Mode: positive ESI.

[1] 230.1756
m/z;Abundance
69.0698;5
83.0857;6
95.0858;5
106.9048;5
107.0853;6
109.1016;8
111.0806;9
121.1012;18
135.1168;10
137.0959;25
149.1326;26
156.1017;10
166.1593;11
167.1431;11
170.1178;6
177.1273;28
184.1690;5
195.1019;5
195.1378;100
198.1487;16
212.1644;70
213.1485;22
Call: Ion formula C12H24NO3+; adduct and structure open. Elutes at 339 s.
Fragment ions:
69.0698 C5H9+
83.0857 C6H11+
95.0858 C7H11+
107.0853 C8H11+
109.1016 C8H13+
111.0806 C7H11O+
135.1168 C10H15+
149.1326 C11H17+
156.1017 C8H14NO2+
166.1593 C11H20N+
167.1431 C11H19O+
170.1178 C9H16NO2+
177.1273 C12H17O+
184.1690 C11H22NO+
195.1378 C12H19O2+
198.1487 C11H20NO2+
212.1644 C12H22NO2+
213.1485 C12H21O3+

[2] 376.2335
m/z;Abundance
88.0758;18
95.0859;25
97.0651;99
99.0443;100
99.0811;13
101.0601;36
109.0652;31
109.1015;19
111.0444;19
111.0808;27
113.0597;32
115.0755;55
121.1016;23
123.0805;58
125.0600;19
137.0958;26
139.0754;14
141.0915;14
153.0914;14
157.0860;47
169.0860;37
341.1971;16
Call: C18H34NO7+; most likely C18H30O7 as [M+NH4]+. No structure assigned. Elutes at 361 s.
Fragment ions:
95.0859 C7H11+
97.0651 C6H9O+
99.0443 C5H7O2+
99.0811 C6H11O+
101.0601 C5H9O2+
109.0652 C7H9O+
109.1015 C8H13+
111.0444 C6H7O2+
111.0808 C7H11O+
113.0597 C6H9O2+
115.0755 C6H11O2+
125.0600 C7H9O2+
139.0754 C8H11O2+
141.0915 C8H13O2+
153.0914 C9H13O2+
157.0860 C8H13O3+
169.0860 C9H13O3+
341.1971 C18H29O6+

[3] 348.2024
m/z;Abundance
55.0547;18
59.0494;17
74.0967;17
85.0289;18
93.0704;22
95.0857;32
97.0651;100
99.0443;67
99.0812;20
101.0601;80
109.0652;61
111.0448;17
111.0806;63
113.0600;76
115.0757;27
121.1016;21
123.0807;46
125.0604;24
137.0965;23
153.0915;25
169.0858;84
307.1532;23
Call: Ion formula C16H30NO7+; adduct and structure open. Elutes at 357 s.
Fragment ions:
55.0547 C4H7+
59.0494 C3H7O+
85.0289 C4H5O2+
93.0704 C7H9+
95.0857 C7H11+
97.0651 C6H9O+
99.0443 C5H7O2+
99.0812 C6H11O+
101.0601 C5H9O2+
109.0652 C7H9O+
111.0448 C6H7O2+
111.0806 C7H11O+
113.0600 C6H9O2+
115.0757 C6H11O2+
125.0604 C7H9O2+
153.0915 C9H13O2+
169.0858 C9H13O3+

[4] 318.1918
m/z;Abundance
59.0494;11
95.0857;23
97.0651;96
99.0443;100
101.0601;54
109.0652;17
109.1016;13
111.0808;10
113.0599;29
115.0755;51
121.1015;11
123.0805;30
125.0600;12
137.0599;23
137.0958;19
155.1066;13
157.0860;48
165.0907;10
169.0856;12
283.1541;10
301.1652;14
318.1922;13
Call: Ion formula C15H28NO6+; adduct and structure open. Elutes at 356 s.
Fragment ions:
59.0494 C3H7O+
95.0857 C7H11+
97.0651 C6H9O+
99.0443 C5H7O2+
101.0601 C5H9O2+
109.0652 C7H9O+
109.1016 C8H13+
111.0808 C7H11O+
113.0599 C6H9O2+
115.0755 C6H11O2+
125.0600 C7H9O2+
137.0599 C8H9O2+
155.1066 C9H15O2+
157.0860 C8H13O3+
165.0907 C10H13O2+
169.0856 C9H13O3+
283.1541 C15H23O5+
301.1652 C15H25O6+
318.1922 C15H28NO6+ precursor

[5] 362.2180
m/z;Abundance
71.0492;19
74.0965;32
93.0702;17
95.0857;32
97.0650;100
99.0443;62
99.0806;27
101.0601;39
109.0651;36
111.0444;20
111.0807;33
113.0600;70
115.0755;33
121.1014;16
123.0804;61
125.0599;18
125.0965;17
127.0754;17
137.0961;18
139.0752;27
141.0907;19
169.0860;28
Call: Ion formula C17H32NO7+; adduct and structure open. Elutes at 358 s.
Fragment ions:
71.0492 C4H7O+
93.0702 C7H9+
95.0857 C7H11+
97.0650 C6H9O+
99.0443 C5H7O2+
99.0806 C6H11O+
101.0601 C5H9O2+
109.0651 C7H9O+
111.0444 C6H7O2+
111.0807 C7H11O+
113.0600 C6H9O2+
115.0755 C6H11O2+
125.0599 C7H9O2+
125.0965 C8H13O+
127.0754 C7H11O2+
139.0752 C8H11O2+
141.0907 C8H13O2+
169.0860 C9H13O3+

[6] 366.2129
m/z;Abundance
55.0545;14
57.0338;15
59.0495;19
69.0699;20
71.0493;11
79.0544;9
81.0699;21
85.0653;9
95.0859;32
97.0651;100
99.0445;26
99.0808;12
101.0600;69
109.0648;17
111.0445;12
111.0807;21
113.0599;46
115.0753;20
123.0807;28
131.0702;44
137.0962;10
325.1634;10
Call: C16H32NO8+; most likely C16H28O8 as [M+NH4]+. No structure assigned. Elutes at 340 s.
Fragment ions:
55.0545 C4H7+
57.0338 C3H5O+
59.0495 C3H7O+
69.0699 C5H9+
71.0493 C4H7O+
79.0544 C6H7+
81.0699 C6H9+
85.0653 C5H9O+
95.0859 C7H11+
97.0651 C6H9O+
99.0445 C5H7O2+
99.0808 C6H11O+
101.0600 C5H9O2+
109.0648 C7H9O+
111.0445 C6H7O2+
111.0807 C7H11O+
113.0599 C6H9O2+
115.0753 C6H11O2+
131.0702 C6H11O3+

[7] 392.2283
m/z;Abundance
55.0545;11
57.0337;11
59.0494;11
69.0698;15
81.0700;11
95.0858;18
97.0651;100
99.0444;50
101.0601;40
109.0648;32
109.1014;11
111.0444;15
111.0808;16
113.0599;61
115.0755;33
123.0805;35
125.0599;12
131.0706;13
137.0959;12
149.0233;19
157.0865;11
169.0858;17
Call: C18H34NO8+; most likely C18H30O8 as [M+NH4]+. No structure assigned. Elutes at 360 s.
Chance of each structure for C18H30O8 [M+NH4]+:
CC(OCC1CO1)C(OCC1CO1)C(OCC1CO1)C(C)OCC1CO1 (7%)
C(OCC(COCC1CO1)C(COCC1CO1)COCC1CO1)C1CO1 (4%)
not listed (89%)
Fragment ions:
55.0545 C4H7+
57.0337 C3H5O+
59.0494 C3H7O+
69.0698 C5H9+
81.0700 C6H9+
95.0858 C7H11+
97.0651 C6H9O+
99.0444 C5H7O2+
101.0601 C5H9O2+
109.0648 C7H9O+
109.1014 C8H13+
111.0444 C6H7O2+
111.0808 C7H11O+
113.0599 C6H9O2+
115.0755 C6H11O2+
125.0599 C7H9O2+
131.0706 C6H11O3+
149.0233 C8H5O3+
157.0865 C8H13O3+
169.0858 C9H13O3+

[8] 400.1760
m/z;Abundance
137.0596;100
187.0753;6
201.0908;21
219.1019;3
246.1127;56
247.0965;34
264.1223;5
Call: Ion formula C22H26NO6+; adduct and structure open. Elutes at 339 s.
Fragment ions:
137.0596 C8H9O2+
187.0753 C12H11O2+
201.0908 C13H13O2+
246.1127 C14H16NO3+
247.0965 C14H15O4+
264.1223 C14H18NO4+

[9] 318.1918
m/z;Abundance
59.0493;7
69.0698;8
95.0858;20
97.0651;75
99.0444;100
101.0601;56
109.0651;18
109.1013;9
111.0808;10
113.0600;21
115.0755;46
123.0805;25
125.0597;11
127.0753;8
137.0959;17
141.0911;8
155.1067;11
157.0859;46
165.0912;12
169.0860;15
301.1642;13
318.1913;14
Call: Ion formula C15H28NO6+; adduct and structure open. Elutes at 350 s.
Fragment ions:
59.0493 C3H7O+
69.0698 C5H9+
95.0858 C7H11+
97.0651 C6H9O+
99.0444 C5H7O2+
101.0601 C5H9O2+
109.0651 C7H9O+
109.1013 C8H13+
111.0808 C7H11O+
113.0600 C6H9O2+
115.0755 C6H11O2+
125.0597 C7H9O2+
127.0753 C7H11O2+
141.0911 C8H13O2+
155.1067 C9H15O2+
157.0859 C8H13O3+
165.0912 C10H13O2+
169.0860 C9H13O3+
301.1642 C15H25O6+
318.1913 C15H28NO6+ precursor

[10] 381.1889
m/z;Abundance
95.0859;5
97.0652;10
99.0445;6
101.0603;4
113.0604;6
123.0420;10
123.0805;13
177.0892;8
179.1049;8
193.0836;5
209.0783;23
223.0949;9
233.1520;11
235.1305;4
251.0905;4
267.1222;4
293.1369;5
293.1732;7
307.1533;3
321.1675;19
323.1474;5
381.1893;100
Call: C18H30NaO7+; most likely C18H30O7 as [M+Na]+. No structure assigned. Elutes at 353 s.
Fragment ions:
95.0859 C7H11+
97.0652 C6H9O+
99.0445 C5H7O2+
101.0603 C5H9O2+
113.0604 C6H9O2+
123.0420 C5H8NaO2+
177.0892 C9H14NaO2+
179.1049 C9H16NaO2+
193.0836 C9H14NaO3+
209.0783 C9H14NaO4+
223.0949 C10H16NaO4+
233.1520 C13H22NaO2+
235.1305 C12H20NaO3+
251.0905 C11H16NaO5+
267.1222 C14H19O5+
293.1369 C14H22NaO5+
293.1732 C15H26NaO4+
321.1675 C16H26NaO5+
323.1474 C15H24NaO6+
381.1893 C18H30NaO7+ precursor

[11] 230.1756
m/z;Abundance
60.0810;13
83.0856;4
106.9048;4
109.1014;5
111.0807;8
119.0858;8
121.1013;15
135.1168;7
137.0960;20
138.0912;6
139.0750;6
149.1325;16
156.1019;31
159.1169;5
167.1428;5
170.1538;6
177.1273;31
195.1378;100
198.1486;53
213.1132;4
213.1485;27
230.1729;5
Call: Ion formula C12H24NO3+; adduct and structure open. Class: Lactones. Elutes at 359 s.
Fragment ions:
109.1014 C8H13+
111.0807 C7H11O+
119.0858 C9H11+
135.1168 C10H15+
149.1325 C11H17+
156.1019 C8H14NO2+
159.1169 C12H15+
167.1428 C11H19O+
170.1538 C10H20NO+
177.1273 C12H17O+
195.1378 C12H19O2+
198.1486 C11H20NO2+
213.1485 C12H21O3+
230.1729 C12H24NO3+ precursor

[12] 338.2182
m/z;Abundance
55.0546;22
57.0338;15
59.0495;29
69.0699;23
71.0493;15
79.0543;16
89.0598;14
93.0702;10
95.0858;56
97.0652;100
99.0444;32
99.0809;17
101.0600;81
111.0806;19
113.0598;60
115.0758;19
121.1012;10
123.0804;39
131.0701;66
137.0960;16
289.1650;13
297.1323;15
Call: C15H32NO7+; most likely C15H28O7 as [M+NH4]+. No structure assigned. Elutes at 339 s.
Fragment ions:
55.0546 C4H7+
57.0338 C3H5O+
59.0495 C3H7O+
69.0699 C5H9+
71.0493 C4H7O+
79.0543 C6H7+
89.0598 C4H9O2+
93.0702 C7H9+
95.0858 C7H11+
97.0652 C6H9O+
99.0444 C5H7O2+
99.0809 C6H11O+
101.0600 C5H9O2+
111.0806 C7H11O+
113.0598 C6H9O2+
115.0758 C6H11O2+
131.0701 C6H11O3+
289.1650 C14H25O6+

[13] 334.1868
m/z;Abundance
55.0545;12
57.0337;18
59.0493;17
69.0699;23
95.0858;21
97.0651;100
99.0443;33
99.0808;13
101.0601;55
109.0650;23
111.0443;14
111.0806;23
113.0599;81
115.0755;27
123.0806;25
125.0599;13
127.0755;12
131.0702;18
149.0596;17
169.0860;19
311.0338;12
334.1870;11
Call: C15H28NO7+; most likely C15H24O7 as [M+NH4]+. No structure assigned. Elutes at 354 s.
Chance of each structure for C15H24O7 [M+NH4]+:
CC1(C)OCC(C2OC(C)(C)OC2C2OC(C)(C)OC2=O)O1 (11%)
not listed (89%)
Fragment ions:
55.0545 C4H7+
57.0337 C3H5O+
59.0493 C3H7O+
69.0699 C5H9+
95.0858 C7H11+
97.0651 C6H9O+
99.0443 C5H7O2+
99.0808 C6H11O+
101.0601 C5H9O2+
109.0650 C7H9O+
111.0443 C6H7O2+
111.0806 C7H11O+
113.0599 C6H9O2+
115.0755 C6H11O2+
125.0599 C7H9O2+
127.0755 C7H11O2+
131.0702 C6H11O3+
149.0596 C9H9O2+
169.0860 C9H13O3+
334.1870 C15H28NO7+ precursor

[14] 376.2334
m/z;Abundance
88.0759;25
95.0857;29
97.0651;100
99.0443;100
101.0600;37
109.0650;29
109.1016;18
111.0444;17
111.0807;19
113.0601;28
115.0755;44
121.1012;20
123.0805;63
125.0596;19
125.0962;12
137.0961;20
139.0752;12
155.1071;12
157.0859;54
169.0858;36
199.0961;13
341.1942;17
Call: Ion formula C18H34NO7+; adduct and structure open. Elutes at 355 s.
Fragment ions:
95.0857 C7H11+
97.0651 C6H9O+
99.0443 C5H7O2+
101.0600 C5H9O2+
109.0650 C7H9O+
109.1016 C8H13+
111.0444 C6H7O2+
111.0807 C7H11O+
113.0601 C6H9O2+
115.0755 C6H11O2+
125.0596 C7H9O2+
125.0962 C8H13O+
139.0752 C8H11O2+
155.1071 C9H15O2+
157.0859 C8H13O3+
169.0858 C9H13O3+
199.0961 C10H15O4+

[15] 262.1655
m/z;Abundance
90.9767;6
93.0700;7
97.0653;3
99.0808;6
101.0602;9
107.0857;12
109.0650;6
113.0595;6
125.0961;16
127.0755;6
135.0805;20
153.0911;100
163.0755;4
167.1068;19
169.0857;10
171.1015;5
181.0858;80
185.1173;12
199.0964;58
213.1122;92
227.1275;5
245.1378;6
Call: C12H24NO5+; most likely C12H20O5 as [M+NH4]+. No structure assigned. Elutes at 358 s.
Chance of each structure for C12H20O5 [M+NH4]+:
dimethyl 4-oxodecanedioate, COC(=O)CCCCCC(=O)CCC(=O)OC (42%)
dimethyl 5-oxodecanedioate, COC(=O)CCCCC(=O)CCCC(=O)OC (4%)
not listed (54%)
Fragment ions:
93.0700 C7H9+
99.0808 C6H11O+
101.0602 C5H9O2+
107.0857 C8H11+
109.0650 C7H9O+
113.0595 C6H9O2+
125.0961 C8H13O+
127.0755 C7H11O2+
135.0805 C9H11O+
153.0911 C9H13O2+
167.1068 C10H15O2+
169.0857 C9H13O3+
171.1015 C9H15O3+
181.0858 C10H13O3+
185.1173 C10H17O3+
199.0964 C10H15O4+
213.1122 C11H17O4+
227.1275 C12H19O4+
245.1378 C12H21O5+

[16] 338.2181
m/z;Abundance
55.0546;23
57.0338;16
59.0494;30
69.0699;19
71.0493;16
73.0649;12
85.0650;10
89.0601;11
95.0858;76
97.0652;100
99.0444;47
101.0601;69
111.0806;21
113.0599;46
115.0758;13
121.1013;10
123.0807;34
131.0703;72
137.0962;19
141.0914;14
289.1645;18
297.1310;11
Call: C15H32NO7+; most likely C15H28O7 as [M+NH4]+. No structure assigned. Elutes at 351 s.
Fragment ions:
55.0546 C4H7+
57.0338 C3H5O+
59.0494 C3H7O+
69.0699 C5H9+
71.0493 C4H7O+
73.0649 C4H9O+
85.0650 C5H9O+
89.0601 C4H9O2+
95.0858 C7H11+
97.0652 C6H9O+
99.0444 C5H7O2+
101.0601 C5H9O2+
111.0806 C7H11O+
113.0599 C6H9O2+
115.0758 C6H11O2+
131.0703 C6H11O3+
141.0914 C8H13O2+
289.1645 C14H25O6+

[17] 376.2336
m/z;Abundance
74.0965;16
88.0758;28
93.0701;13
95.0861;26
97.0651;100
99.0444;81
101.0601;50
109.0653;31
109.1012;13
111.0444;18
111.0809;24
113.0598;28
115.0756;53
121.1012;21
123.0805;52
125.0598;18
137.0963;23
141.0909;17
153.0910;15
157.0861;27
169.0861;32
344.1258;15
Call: Ion formula C18H34NO7+; adduct and structure open. Elutes at 342 s.
Fragment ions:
93.0701 C7H9+
95.0861 C7H11+
97.0651 C6H9O+
99.0444 C5H7O2+
101.0601 C5H9O2+
109.0653 C7H9O+
109.1012 C8H13+
111.0444 C6H7O2+
111.0809 C7H11O+
113.0598 C6H9O2+
115.0756 C6H11O2+
125.0598 C7H9O2+
141.0909 C8H13O2+
153.0910 C9H13O2+
157.0861 C8H13O3+
169.0861 C9H13O3+

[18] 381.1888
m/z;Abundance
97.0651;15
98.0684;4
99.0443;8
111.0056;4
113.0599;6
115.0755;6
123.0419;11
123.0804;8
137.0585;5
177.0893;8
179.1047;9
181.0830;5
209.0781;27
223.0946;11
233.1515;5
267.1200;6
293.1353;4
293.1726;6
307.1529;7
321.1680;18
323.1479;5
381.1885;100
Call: C18H30NaO7+; most likely C18H30O7 as [M+Na]+. No structure assigned. Elutes at 360 s.
Fragment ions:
97.0651 C6H9O+
99.0443 C5H7O2+
111.0056 C3H4NaO3+
113.0599 C6H9O2+
115.0755 C6H11O2+
123.0419 C5H8NaO2+
137.0585 C6H10NaO2+
177.0893 C9H14NaO2+
179.1047 C9H16NaO2+
181.0830 C8H14NaO3+
209.0781 C9H14NaO4+
223.0946 C10H16NaO4+
233.1515 C13H22NaO2+
267.1200 C12H20NaO5+
293.1353 C14H22NaO5+
293.1726 C15H26NaO4+
307.1529 C15H24NaO5+
321.1680 C16H26NaO5+
381.1885 C18H30NaO7+ precursor

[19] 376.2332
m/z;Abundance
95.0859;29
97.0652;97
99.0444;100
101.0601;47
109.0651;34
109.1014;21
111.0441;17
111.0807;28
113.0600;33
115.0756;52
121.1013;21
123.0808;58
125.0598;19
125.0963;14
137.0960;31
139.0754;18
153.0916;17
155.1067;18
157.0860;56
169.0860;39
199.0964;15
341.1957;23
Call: C18H34NO7+; most likely C18H30O7 as [M+NH4]+. No structure assigned. Elutes at 348 s.
Fragment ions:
95.0859 C7H11+
97.0652 C6H9O+
99.0444 C5H7O2+
101.0601 C5H9O2+
109.0651 C7H9O+
109.1014 C8H13+
111.0441 C6H7O2+
111.0807 C7H11O+
113.0600 C6H9O2+
115.0756 C6H11O2+
125.0598 C7H9O2+
125.0963 C8H13O+
139.0754 C8H11O2+
153.0916 C9H13O2+
155.1067 C9H15O2+
157.0860 C8H13O3+
169.0860 C9H13O3+
199.0964 C10H15O4+
341.1957 C18H29O6+

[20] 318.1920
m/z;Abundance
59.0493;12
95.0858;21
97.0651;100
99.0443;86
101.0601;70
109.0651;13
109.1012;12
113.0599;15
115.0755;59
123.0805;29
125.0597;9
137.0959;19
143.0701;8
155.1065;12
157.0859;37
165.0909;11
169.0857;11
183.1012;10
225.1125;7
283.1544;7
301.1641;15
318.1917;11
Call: Ion formula C15H28NO6+; adduct and structure open. Elutes at 342 s.
Fragment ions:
59.0493 C3H7O+
95.0858 C7H11+
97.0651 C6H9O+
99.0443 C5H7O2+
101.0601 C5H9O2+
109.0651 C7H9O+
109.1012 C8H13+
113.0599 C6H9O2+
115.0755 C6H11O2+
125.0597 C7H9O2+
143.0701 C7H11O3+
155.1065 C9H15O2+
157.0859 C8H13O3+
165.0909 C10H13O2+
169.0857 C9H13O3+
183.1012 C10H15O3+
225.1125 C12H17O4+
283.1544 C15H23O5+
301.1641 C15H25O6+
318.1917 C15H28NO6+ precursor

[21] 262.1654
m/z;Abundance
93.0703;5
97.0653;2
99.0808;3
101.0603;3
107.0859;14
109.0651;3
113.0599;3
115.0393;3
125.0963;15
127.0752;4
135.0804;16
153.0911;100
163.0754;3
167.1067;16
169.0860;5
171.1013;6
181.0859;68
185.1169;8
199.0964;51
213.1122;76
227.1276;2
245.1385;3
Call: C12H24NO5+; most likely C12H20O5 as [M+NH4]+. No structure assigned. Elutes at 352 s.
Chance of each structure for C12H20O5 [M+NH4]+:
dimethyl 4-oxodecanedioate, COC(=O)CCCCCC(=O)CCC(=O)OC (42%)
dimethyl 5-oxodecanedioate, COC(=O)CCCCC(=O)CCCC(=O)OC (4%)
not listed (54%)
Fragment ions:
93.0703 C7H9+
107.0859 C8H11+
125.0963 C8H13O+
135.0804 C9H11O+
153.0911 C9H13O2+
167.1067 C10H15O2+
169.0860 C9H13O3+
171.1013 C9H15O3+
181.0859 C10H13O3+
185.1169 C10H17O3+
199.0964 C10H15O4+
213.1122 C11H17O4+

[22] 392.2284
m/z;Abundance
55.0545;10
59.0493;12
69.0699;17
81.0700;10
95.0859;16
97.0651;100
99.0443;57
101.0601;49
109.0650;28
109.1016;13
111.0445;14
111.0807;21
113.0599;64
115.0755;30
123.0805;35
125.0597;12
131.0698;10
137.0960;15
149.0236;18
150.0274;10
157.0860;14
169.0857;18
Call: C18H34NO8+; most likely C18H30O8 as [M+NH4]+. No structure assigned. Elutes at 354 s.
Chance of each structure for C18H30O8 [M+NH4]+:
CC(OCC1CO1)C(OCC1CO1)C(OCC1CO1)C(C)OCC1CO1 (7%)
C(OCC(COCC1CO1)C(COCC1CO1)COCC1CO1)C1CO1 (4%)
not listed (89%)
Fragment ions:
55.0545 C4H7+
59.0493 C3H7O+
69.0699 C5H9+
81.0700 C6H9+
95.0859 C7H11+
97.0651 C6H9O+
99.0443 C5H7O2+
101.0601 C5H9O2+
109.0650 C7H9O+
109.1016 C8H13+
111.0445 C6H7O2+
111.0807 C7H11O+
113.0599 C6H9O2+
115.0755 C6H11O2+
125.0597 C7H9O2+
131.0698 C6H11O3+
149.0236 C8H5O3+
157.0860 C8H13O3+
169.0857 C9H13O3+

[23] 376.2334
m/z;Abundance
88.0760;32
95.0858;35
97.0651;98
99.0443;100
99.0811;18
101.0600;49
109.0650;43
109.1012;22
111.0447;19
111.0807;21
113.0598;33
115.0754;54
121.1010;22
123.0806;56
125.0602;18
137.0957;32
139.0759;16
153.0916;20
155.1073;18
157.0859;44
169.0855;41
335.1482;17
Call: Ion formula C18H34NO7+; adduct and structure open. Elutes at 336 s.
Fragment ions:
95.0858 C7H11+
97.0651 C6H9O+
99.0443 C5H7O2+
99.0811 C6H11O+
101.0600 C5H9O2+
109.0650 C7H9O+
109.1012 C8H13+
111.0447 C6H7O2+
111.0807 C7H11O+
113.0598 C6H9O2+
115.0754 C6H11O2+
125.0602 C7H9O2+
139.0759 C8H11O2+
153.0916 C9H13O2+
155.1073 C9H15O2+
157.0859 C8H13O3+
169.0855 C9H13O3+

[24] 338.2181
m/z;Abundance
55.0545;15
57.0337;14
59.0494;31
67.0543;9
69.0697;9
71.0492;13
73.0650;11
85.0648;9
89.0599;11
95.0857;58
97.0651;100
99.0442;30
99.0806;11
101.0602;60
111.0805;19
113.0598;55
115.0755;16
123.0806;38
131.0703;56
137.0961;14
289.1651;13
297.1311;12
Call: C15H32NO7+; most likely C15H28O7 as [M+NH4]+. No structure assigned. Elutes at 357 s.
Fragment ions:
55.0545 C4H7+
57.0337 C3H5O+
59.0494 C3H7O+
67.0543 C5H7+
69.0697 C5H9+
71.0492 C4H7O+
73.0650 C4H9O+
85.0648 C5H9O+
89.0599 C4H9O2+
95.0857 C7H11+
97.0651 C6H9O+
99.0442 C5H7O2+
99.0806 C6H11O+
101.0602 C5H9O2+
111.0805 C7H11O+
113.0598 C6H9O2+
115.0755 C6H11O2+
131.0703 C6H11O3+
289.1651 C14H25O6+

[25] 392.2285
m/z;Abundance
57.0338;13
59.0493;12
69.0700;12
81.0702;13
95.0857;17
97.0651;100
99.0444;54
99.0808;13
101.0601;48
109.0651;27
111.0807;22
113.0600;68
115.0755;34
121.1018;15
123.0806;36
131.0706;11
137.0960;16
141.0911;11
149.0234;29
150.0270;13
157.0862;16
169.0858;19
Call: C18H34NO8+; most likely C18H30O8 as [M+NH4]+. No structure assigned. Elutes at 341 s.
Chance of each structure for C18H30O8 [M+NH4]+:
CC(OCC1CO1)C(OCC1CO1)C(OCC1CO1)C(C)OCC1CO1 (7%)
C(OCC(COCC1CO1)C(COCC1CO1)COCC1CO1)C1CO1 (4%)
not listed (89%)
Fragment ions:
57.0338 C3H5O+
59.0493 C3H7O+
69.0700 C5H9+
81.0702 C6H9+
95.0857 C7H11+
97.0651 C6H9O+
99.0444 C5H7O2+
99.0808 C6H11O+
101.0601 C5H9O2+
109.0651 C7H9O+
111.0807 C7H11O+
113.0600 C6H9O2+
115.0755 C6H11O2+
131.0706 C6H11O3+
141.0911 C8H13O2+
149.0234 C8H5O3+
157.0862 C8H13O3+
169.0858 C9H13O3+

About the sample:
Acquired on: Q Exactive
Run details: run type: blank; method: positive mode, Q Exactive, MS2 DDA
Title: DOM LCMS Interlab Ring Trial - Lab 2
